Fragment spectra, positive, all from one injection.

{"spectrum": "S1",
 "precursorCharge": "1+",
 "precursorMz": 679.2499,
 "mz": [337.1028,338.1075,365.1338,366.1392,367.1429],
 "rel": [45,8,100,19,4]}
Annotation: Formula C27H42N4O14S ([M+H]+), rings plus double bonds: 9. No structure assigned. tR 38 s.

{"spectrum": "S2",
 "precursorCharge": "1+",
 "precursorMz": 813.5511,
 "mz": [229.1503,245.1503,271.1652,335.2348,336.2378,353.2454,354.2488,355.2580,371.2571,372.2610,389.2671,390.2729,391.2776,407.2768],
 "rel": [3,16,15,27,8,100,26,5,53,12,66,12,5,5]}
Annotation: Ion formula C48H77O10+; adduct and structure open. tR 308 s.
Fragment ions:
407.2768: C24H39O5+
389.2671: C24H37O4+
371.2571: C24H35O3+
353.2454: C24H33O2+
335.2348: C24H31O+

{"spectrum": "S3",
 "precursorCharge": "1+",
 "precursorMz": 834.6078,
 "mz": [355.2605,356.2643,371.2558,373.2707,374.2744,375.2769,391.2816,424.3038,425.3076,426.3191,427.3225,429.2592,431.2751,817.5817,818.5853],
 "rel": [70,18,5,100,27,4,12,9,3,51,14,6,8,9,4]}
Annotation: Ion formula C48H84NO10+; adduct and structure open. tR 327 s.
Fragment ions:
817.5817: C48H81O10+
426.3191: C24H44NO5+
424.3038: C24H42NO5+
391.2816: C24H39O4+
373.2707: C24H37O3+
371.2558: C24H35O3+
355.2605: C24H35O2+

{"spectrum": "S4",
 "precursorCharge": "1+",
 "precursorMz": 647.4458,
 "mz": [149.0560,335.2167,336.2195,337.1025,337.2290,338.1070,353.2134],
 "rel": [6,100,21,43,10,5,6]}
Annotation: Ion formula C36H64NaO8+; adduct and structure open. tR 369 s.
Fragment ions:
335.2167: C18H32NaO4+
149.0560: C7H10NaO2+

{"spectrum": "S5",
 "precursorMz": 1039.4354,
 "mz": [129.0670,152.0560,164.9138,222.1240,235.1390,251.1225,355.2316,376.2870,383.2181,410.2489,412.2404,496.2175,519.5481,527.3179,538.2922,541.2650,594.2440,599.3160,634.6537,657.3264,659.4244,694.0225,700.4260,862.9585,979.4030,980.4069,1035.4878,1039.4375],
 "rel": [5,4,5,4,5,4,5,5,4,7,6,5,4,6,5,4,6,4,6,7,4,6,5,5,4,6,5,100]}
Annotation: No confident match or formula. tR 378 s.

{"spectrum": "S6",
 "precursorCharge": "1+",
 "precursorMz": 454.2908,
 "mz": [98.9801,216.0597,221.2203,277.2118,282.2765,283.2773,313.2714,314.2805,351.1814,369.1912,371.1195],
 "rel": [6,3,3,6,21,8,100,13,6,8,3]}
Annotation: LPE 16:0, C21H44NO7P, [M+H]+; lysophosphatidylethanolamine by its class-specific fragments. tR 400 s.
Fragment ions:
313.2714: C19H37O3+

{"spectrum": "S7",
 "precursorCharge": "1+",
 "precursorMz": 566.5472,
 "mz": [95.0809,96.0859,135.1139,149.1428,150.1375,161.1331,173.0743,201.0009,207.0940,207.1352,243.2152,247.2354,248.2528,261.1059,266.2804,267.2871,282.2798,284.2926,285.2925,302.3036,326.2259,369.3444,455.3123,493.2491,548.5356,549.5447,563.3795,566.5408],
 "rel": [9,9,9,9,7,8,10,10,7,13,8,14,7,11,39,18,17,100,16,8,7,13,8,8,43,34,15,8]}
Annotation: Ion formula C36H72NO3+; adduct and structure open. tR 545 s.
Fragment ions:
548.5356: C36H70NO2+
302.3036: C18H40NO2+
284.2926: C18H38NO+
282.2798: C18H36NO+

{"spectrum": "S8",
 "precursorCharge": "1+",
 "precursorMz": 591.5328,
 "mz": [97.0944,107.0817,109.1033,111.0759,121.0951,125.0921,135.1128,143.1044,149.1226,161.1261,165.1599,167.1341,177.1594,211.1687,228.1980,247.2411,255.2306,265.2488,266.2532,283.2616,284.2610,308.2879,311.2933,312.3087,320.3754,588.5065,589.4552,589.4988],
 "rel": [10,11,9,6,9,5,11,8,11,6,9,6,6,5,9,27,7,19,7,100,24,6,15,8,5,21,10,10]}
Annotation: Ion formula C38H71O4+; adduct and structure open. tR 725 s.
Fragment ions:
311.2933: C20H39O2+
283.2616: C18H35O2+
255.2306: C16H31O2+
247.2411: C18H31+
211.1687: C13H23O2+

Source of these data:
Species: Homo sapiens
MS platform: maXis
Study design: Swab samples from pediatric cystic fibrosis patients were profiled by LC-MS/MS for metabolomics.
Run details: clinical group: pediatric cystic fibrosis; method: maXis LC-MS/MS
Study: Pediatric CF samples
Accession: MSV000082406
